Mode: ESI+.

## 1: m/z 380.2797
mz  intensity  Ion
380.2810  100  precursor
321.2424  38  C20H33O3+ loss of C2H5NO
320.2584  22  C20H34NO2+ loss of C2H4O2
140.1436  21  C9H18N+
292.2270  20  C18H30NO2+ loss of C4H8O2
97.1014  17  C7H13+
334.2377  16  C20H32NO3+ loss of C2H6O
275.2009  15  C18H27O2+
81.0701  15  C6H9+
274.2169  14  C18H28NO+
-> Ion formula C22H38NO4+; adduct and structure open. (p = 0.99). It comes off at 780 s.

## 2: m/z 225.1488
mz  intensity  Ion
133.1014  100  C10H13+ loss of C3H8O3
109.1013  64  C8H13+
105.0700  50  C8H9+
81.0701  47  C6H9+
91.0544  44  C7H7+
151.1120  42  C10H15O+ loss of C3H6O2
107.0857  37  C8H11+
93.0700  22  C7H9+
83.0494  18  C5H7O+
179.1069  18  C11H15O2+ loss of C2H6O
-> C13H21O3+; most likely C13H20O3 as [M+H]+. No structure assigned. (p = 0.86). It comes off at 779 s.

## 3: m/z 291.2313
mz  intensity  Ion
93.0700  100  C7H9+
107.0857  73  C8H11+
81.0701  73  C6H9+
79.0545  70  C6H7+
273.1850  67
135.1170  51  C10H15+
121.1013  49  C9H13+
95.0856  47  C7H11+
105.0701  40  C8H9+
91.0544  40  C7H7+
-> Ion formula C19H31O2+; adduct and structure open. (p = 1.00). It comes off at 780 s.

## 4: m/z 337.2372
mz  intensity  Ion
291.1954  100  C18H27O3+ loss of C2H6O
133.1013  87  C10H13+
81.0701  76  C6H9+
151.1120  68  C10H15O+
93.0700  57  C7H9+
83.0494  50  C5H7O+
273.1845  47  C18H25O2+ loss of C2H8O2
107.0855  46  C8H11+
91.0544  44  C7H7+
109.1013  44  C8H13+
-> Ion formula C20H33O4+; adduct and structure open. (p = 1.00). It comes off at 782 s.

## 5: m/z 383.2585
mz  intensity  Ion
81.0701  100  C6H9+
95.0857  96  C7H11+
93.0700  94  C7H9+
221.1539  83  C14H21O2+
81.0338  73  C5H5O+
105.0701  68  C8H9+
119.0856  67  C9H11+
107.0857  66  C8H11+
109.1013  62  C8H13+
165.0913  59  C10H13O2+
-> Ion formula C25H35O3+; adduct and structure open. (p = 0.99). It comes off at 781 s.

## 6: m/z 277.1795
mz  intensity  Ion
137.0599  100  C8H9O2+
81.0701  22  C6H9+
111.0442  11  C6H7O2+
109.0650  11  C7H9O+
93.0700  6  C7H9+
79.0545  6  C6H7+
277.1800  6  precursor
231.1747  6  C16H23O+ loss of CH2O2
135.1170  6  C10H15+
107.0856  5  C8H11+
-> Ion formula C17H25O3+; adduct and structure open. (p = 1.00). It comes off at 779 s.

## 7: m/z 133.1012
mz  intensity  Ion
105.0701  100  C8H9+ loss of C2H4
133.1014  63  precursor
91.0544  33  C7H7+ loss of C3H6
131.0857  5
-> Ion formula C10H13+; adduct and structure open. (p = 1.00). It comes off at 779 s.

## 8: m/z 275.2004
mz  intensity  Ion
275.2006  100  precursor
105.0700  39  C8H9+
133.1014  33  C10H13+
119.0857  30  C9H11+
149.0964  26  C10H13O+
91.0543  25  C7H7+
147.1171  21  C11H15+
81.0701  20  C6H9+
79.0545  19  C6H7+
93.0700  17  C7H9+
-> Ion formula C18H27O2+; adduct and structure open. Class: Fatty Acyls. Possibly formed in the source. (p = 1.00). It comes off at 783 s.

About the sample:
Species named by the depositors: Solanum lycopersicum
Mass spectrometer: Q Exactive
Extract: methanol-water (1:1)
Method: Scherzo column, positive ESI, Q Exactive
Material: soil
Study: Tomato Endophyte Positive Mode
